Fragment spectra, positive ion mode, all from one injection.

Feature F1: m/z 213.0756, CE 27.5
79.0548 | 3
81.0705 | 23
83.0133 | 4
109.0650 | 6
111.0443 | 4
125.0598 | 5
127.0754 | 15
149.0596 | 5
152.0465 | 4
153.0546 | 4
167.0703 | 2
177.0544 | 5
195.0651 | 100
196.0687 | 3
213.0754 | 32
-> Likely formula C10H12O5 ([M+H]+, ion C10H13O5+).
Fragment ions: 81.0705 = C6H9+; 83.0133 = C4H3O2+; 109.0650 = C7H9O+; 111.0443 = C6H7O2+; 125.0598 = C7H9O2+ (loss of C3H4O3); 127.0754 = C7H11O2+ (loss of C3H2O3); 149.0596 = C9H9O2+ (loss of CH2O2 + H2O); 177.0544 = C10H9O3+ (loss of 2 H2O); 195.0651 = C10H11O4+ (loss of H2O); 213.0754 = precursor
Candidates for C10H12O5 [M+H]+, with the chance of each: Cc1c(C(C)C)oc(=O)c(C(=O)O)c1O (in silico), p=0.12; none of these, p=0.88

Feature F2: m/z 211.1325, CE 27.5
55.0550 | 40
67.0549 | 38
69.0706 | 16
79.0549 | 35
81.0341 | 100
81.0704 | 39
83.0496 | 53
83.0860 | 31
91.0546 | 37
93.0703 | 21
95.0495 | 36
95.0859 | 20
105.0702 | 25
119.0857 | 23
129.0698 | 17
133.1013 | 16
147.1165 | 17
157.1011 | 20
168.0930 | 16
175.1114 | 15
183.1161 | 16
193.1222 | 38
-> The ion is C12H19O3+.
Fragment ions: 55.0550 = C4H7+; 67.0549 = C5H7+; 69.0706 = C5H9+; 79.0549 = C6H7+; 81.0341 = C5H5O+; 81.0704 = C6H9+; 83.0496 = C5H7O+; 83.0860 = C6H11+; 91.0546 = C7H7+; 93.0703 = C7H9+; 95.0495 = C6H7O+; 95.0859 = C7H11+; 105.0702 = C8H9+; 119.0857 = C9H11+ (loss of C3H8O3); 129.0698 = C10H9+ (loss of C2H10O3); 133.1013 = C10H13+ (loss of C2H6O3); 147.1165 = C11H15+ (loss of CH2O2 + H2O); 157.1011 = C12H13+ (loss of 3 H2O); 175.1114 = C12H15O+ (loss of 2 H2O); 193.1222 = C12H17O2+ (loss of H2O)
Candidates for C12H18O3 [M+H]+, with the chance of each: 2-furan-octanoic acid, O=C(O)CCCCCCCc1ccco1, p=0.47; none of these, p=0.53

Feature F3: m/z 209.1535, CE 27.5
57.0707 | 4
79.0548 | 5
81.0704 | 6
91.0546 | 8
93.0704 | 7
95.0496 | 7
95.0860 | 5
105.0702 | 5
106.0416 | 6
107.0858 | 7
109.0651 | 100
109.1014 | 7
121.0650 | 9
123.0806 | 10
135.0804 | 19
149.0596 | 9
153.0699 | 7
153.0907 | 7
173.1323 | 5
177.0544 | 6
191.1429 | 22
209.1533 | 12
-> The ion is C13H21O2+.
Fragment ions: 57.0707 = C4H9+; 79.0548 = C6H7+; 81.0704 = C6H9+; 91.0546 = C7H7+; 93.0704 = C7H9+; 95.0496 = C6H7O+; 95.0860 = C7H11+; 105.0702 = C8H9+; 107.0858 = C8H11+; 109.0651 = C7H9O+; 109.1014 = C8H13+; 121.0650 = C8H9O+ (loss of C5H12O); 123.0806 = C8H11O+ (loss of C5H10O); 135.0804 = C9H11O+ (loss of C4H10O); 153.0907 = C9H13O2+ (loss of C4H8); 173.1323 = C13H17+ (loss of 2 H2O); 191.1429 = C13H19O+ (loss of H2O); 209.1533 = precursor

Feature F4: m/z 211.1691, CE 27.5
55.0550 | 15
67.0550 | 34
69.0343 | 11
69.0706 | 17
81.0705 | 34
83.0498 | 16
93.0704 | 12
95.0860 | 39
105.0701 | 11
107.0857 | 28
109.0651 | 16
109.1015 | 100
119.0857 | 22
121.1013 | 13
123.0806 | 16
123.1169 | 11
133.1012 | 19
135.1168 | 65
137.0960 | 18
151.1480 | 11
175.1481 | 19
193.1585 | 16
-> The ion is C13H23O2+.
Fragment ions: 55.0550 = C4H7+; 67.0550 = C5H7+; 69.0343 = C4H5O+; 69.0706 = C5H9+; 81.0705 = C6H9+; 83.0498 = C5H7O+; 93.0704 = C7H9+; 95.0860 = C7H11+; 105.0701 = C8H9+; 107.0857 = C8H11+; 109.0651 = C7H9O+; 109.1015 = C8H13+; 121.1013 = C9H13+ (loss of C4H10O2); 123.0806 = C8H11O+ (loss of C5H12O); 123.1169 = C9H15+ (loss of C4H8O2); 133.1012 = C10H13+ (loss of C3H10O2); 135.1168 = C10H15+ (loss of C3H8O2); 137.0960 = C9H13O+ (loss of C4H10O); 151.1480 = C11H19+ (loss of C2H4O2); 175.1481 = C13H19+ (loss of 2 H2O); 193.1585 = C13H21O+ (loss of H2O)

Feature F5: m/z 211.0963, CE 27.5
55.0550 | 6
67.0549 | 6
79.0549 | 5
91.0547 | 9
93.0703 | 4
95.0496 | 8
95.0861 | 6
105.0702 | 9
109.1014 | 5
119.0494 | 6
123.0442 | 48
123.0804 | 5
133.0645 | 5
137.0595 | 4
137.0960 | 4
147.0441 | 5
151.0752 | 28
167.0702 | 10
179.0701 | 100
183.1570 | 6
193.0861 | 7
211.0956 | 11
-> The ion is C11H15O4+.
Fragment ions: 55.0550 = C4H7+; 67.0549 = C5H7+; 79.0549 = C6H7+; 91.0547 = C7H7+; 95.0496 = C6H7O+; 95.0861 = C7H11+; 105.0702 = C8H9+; 109.1014 = C8H13+; 119.0494 = C8H7O+ (loss of C3H8O3); 123.0442 = C7H7O2+ (loss of C4H8O2); 123.0804 = C8H11O+ (loss of C3H4O3); 133.0645 = C9H9O+ (loss of C2H6O3); 147.0441 = C9H7O2+ (loss of C2H8O2); 151.0752 = C9H11O2+ (loss of C2H4O2); 167.0702 = C9H11O3+ (loss of C2H4O); 179.0701 = C10H11O3+ (loss of CH4O); 193.0861 = C11H13O3+ (loss of H2O); 211.0956 = precursor

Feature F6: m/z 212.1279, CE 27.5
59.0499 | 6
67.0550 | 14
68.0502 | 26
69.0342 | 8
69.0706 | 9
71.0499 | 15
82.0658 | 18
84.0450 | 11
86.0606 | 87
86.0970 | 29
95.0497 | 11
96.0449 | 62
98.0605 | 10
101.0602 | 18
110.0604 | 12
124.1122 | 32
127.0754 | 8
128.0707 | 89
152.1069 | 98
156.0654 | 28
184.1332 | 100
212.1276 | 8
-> The ion is C11H18NO3+. Likely class: Carboxylic acids and derivatives.
Fragment ions: 59.0499 = C3H7O+; 67.0550 = C5H7+; 68.0502 = C4H6N+; 69.0342 = C4H5O+; 69.0706 = C5H9+; 71.0499 = C4H7O+; 82.0658 = C5H8N+; 84.0450 = C4H6NO+; 86.0606 = C4H8NO+; 86.0970 = C5H12N+; 95.0497 = C6H7O+; 96.0449 = C5H6NO+; 98.0605 = C5H8NO+; 101.0602 = C5H9O2+; 110.0604 = C6H8NO+; 124.1122 = C8H14N+ (loss of C3H4O3); 127.0754 = C7H11O2+ (loss of C4H7NO); 128.0707 = C6H10NO2+ (loss of C5H8O); 152.1069 = C9H14NO+ (loss of C2H4O2); 156.0654 = C7H10NO3+ (loss of C4H8); 184.1332 = C10H18NO2+ (loss of CO); 212.1276 = precursor

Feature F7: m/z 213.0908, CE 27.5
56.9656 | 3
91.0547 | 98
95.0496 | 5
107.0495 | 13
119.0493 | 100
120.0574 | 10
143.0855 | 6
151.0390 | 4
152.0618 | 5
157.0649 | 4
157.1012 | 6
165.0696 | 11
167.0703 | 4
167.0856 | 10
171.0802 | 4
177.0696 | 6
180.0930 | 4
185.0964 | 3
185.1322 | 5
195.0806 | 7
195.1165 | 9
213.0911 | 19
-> The ion is C14H13O2+. Likely class: Stilbenes.
Fragment ions: 91.0547 = C7H7+; 95.0496 = C6H7O+; 107.0495 = C7H7O+; 119.0493 = C8H7O+ (loss of C6H6O); 143.0855 = C11H11+ (loss of C3H2O2); 157.1012 = C12H13+ (loss of C2O2); 165.0696 = C13H9+ (loss of CH4O2); 167.0856 = C13H11+ (loss of CH2O2); 177.0696 = C14H9+ (loss of 2 H2O); 195.0806 = C14H11O+ (loss of H2O); 213.0911 = precursor

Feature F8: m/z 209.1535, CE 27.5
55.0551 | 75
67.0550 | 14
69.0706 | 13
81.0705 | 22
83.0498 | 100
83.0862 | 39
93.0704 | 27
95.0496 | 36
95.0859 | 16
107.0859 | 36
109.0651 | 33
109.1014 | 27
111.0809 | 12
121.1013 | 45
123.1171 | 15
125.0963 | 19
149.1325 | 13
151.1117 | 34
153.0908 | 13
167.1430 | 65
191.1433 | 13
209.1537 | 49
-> The ion is C13H21O2+.
Fragment ions: 55.0551 = C4H7+; 67.0550 = C5H7+; 69.0706 = C5H9+; 81.0705 = C6H9+; 83.0498 = C5H7O+; 83.0862 = C6H11+; 93.0704 = C7H9+; 95.0496 = C6H7O+; 95.0859 = C7H11+; 107.0859 = C8H11+; 109.0651 = C7H9O+; 109.1014 = C8H13+; 111.0809 = C7H11O+ (loss of C6H10O); 121.1013 = C9H13+ (loss of C4H8O2); 123.1171 = C9H15+ (loss of C4H6O2); 125.0963 = C8H13O+ (loss of C5H8O); 149.1325 = C11H17+ (loss of C2H4O2); 151.1117 = C10H15O+ (loss of C3H6O); 153.0908 = C9H13O2+ (loss of C4H8); 167.1430 = C11H19O+ (loss of C2H2O); 191.1433 = C13H19O+ (loss of H2O); 209.1537 = precursor

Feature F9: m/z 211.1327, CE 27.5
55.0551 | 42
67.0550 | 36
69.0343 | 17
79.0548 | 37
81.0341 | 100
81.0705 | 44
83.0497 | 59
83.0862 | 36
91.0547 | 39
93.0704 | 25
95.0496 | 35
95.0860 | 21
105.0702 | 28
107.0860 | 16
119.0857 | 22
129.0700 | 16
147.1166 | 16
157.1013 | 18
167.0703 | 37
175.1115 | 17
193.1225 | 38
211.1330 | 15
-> The ion is C12H19O3+.
Fragment ions: 55.0551 = C4H7+; 67.0550 = C5H7+; 69.0343 = C4H5O+; 79.0548 = C6H7+; 81.0341 = C5H5O+; 81.0705 = C6H9+; 83.0497 = C5H7O+; 83.0862 = C6H11+; 91.0547 = C7H7+; 93.0704 = C7H9+; 95.0496 = C6H7O+; 95.0860 = C7H11+; 105.0702 = C8H9+; 107.0860 = C8H11+; 119.0857 = C9H11+ (loss of C3H8O3); 129.0700 = C10H9+ (loss of C2H10O3); 147.1166 = C11H15+ (loss of CH2O2 + H2O); 157.1013 = C12H13+ (loss of 3 H2O); 167.0703 = C9H11O3+ (loss of C3H8); 175.1115 = C12H15O+ (loss of 2 H2O); 193.1225 = C12H17O2+ (loss of H2O); 211.1330 = precursor
Candidates for C12H18O3 [M+H]+, with the chance of each: 2-furan-octanoic acid, O=C(O)CCCCCCCc1ccco1, p=0.47; none of these, p=0.53

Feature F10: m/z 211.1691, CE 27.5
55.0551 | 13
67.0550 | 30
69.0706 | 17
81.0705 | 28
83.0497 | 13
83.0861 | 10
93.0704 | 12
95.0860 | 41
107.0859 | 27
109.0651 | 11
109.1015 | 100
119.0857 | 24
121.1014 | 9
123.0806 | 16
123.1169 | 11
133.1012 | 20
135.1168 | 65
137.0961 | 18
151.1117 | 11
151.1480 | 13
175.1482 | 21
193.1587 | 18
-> The ion is C13H23O2+.
Fragment ions: 55.0551 = C4H7+; 67.0550 = C5H7+; 69.0706 = C5H9+; 81.0705 = C6H9+; 83.0497 = C5H7O+; 83.0861 = C6H11+; 93.0704 = C7H9+; 95.0860 = C7H11+; 107.0859 = C8H11+; 109.0651 = C7H9O+; 109.1015 = C8H13+; 121.1014 = C9H13+ (loss of C4H10O2); 123.0806 = C8H11O+ (loss of C5H12O); 123.1169 = C9H15+ (loss of C4H8O2); 133.1012 = C10H13+ (loss of C3H10O2); 135.1168 = C10H15+ (loss of C3H8O2); 137.0961 = C9H13O+ (loss of C4H10O); 151.1117 = C10H15O+ (loss of C3H8O); 151.1480 = C11H19+ (loss of C2H4O2); 175.1482 = C13H19+ (loss of 2 H2O); 193.1587 = C13H21O+ (loss of H2O)

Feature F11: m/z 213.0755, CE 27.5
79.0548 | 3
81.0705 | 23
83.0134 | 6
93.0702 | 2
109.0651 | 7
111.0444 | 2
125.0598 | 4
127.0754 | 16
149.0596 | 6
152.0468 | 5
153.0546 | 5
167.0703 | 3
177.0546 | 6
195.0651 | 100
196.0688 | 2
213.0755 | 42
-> Likely formula C10H12O5 ([M+H]+, ion C10H13O5+).
Fragment ions: 81.0705 = C6H9+; 83.0134 = C4H3O2+; 109.0651 = C7H9O+; 125.0598 = C7H9O2+ (loss of C3H4O3); 127.0754 = C7H11O2+ (loss of C3H2O3); 149.0596 = C9H9O2+ (loss of CH2O2 + H2O); 153.0546 = C8H9O3+ (loss of C2H4O2); 177.0546 = C10H9O3+ (loss of 2 H2O); 195.0651 = C10H11O4+ (loss of H2O); 213.0755 = precursor
Candidates for C10H12O5 [M+H]+, with the chance of each: Cc1c(C(C)C)oc(=O)c(C(=O)O)c1O (in silico), p=0.12; none of these, p=0.88

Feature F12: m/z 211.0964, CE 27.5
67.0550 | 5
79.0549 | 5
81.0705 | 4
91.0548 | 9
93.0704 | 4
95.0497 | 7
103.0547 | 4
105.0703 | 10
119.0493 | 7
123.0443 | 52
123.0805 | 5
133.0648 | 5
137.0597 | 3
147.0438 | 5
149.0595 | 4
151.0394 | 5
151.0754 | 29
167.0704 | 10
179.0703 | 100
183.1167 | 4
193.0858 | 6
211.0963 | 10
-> The ion is C11H15O4+.
Fragment ions: 67.0550 = C5H7+; 79.0549 = C6H7+; 91.0548 = C7H7+; 93.0704 = C7H9+; 95.0497 = C6H7O+; 103.0547 = C8H7+; 105.0703 = C8H9+; 119.0493 = C8H7O+ (loss of C3H8O3); 123.0443 = C7H7O2+ (loss of C4H8O2); 123.0805 = C8H11O+ (loss of C3H4O3); 133.0648 = C9H9O+ (loss of C2H6O3); 147.0438 = C9H7O2+ (loss of C2H8O2); 151.0394 = C8H7O3+ (loss of C3H8O); 151.0754 = C9H11O2+ (loss of C2H4O2); 167.0704 = C9H11O3+ (loss of C2H4O); 179.0703 = C10H11O3+ (loss of CH4O); 193.0858 = C11H13O3+ (loss of H2O); 211.0963 = precursor

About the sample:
Source given for the study: Morella rubra
MS platform: Q Exactive
Project: Reference metabolome of Morella rubra, several tissues, redundant spectra removed
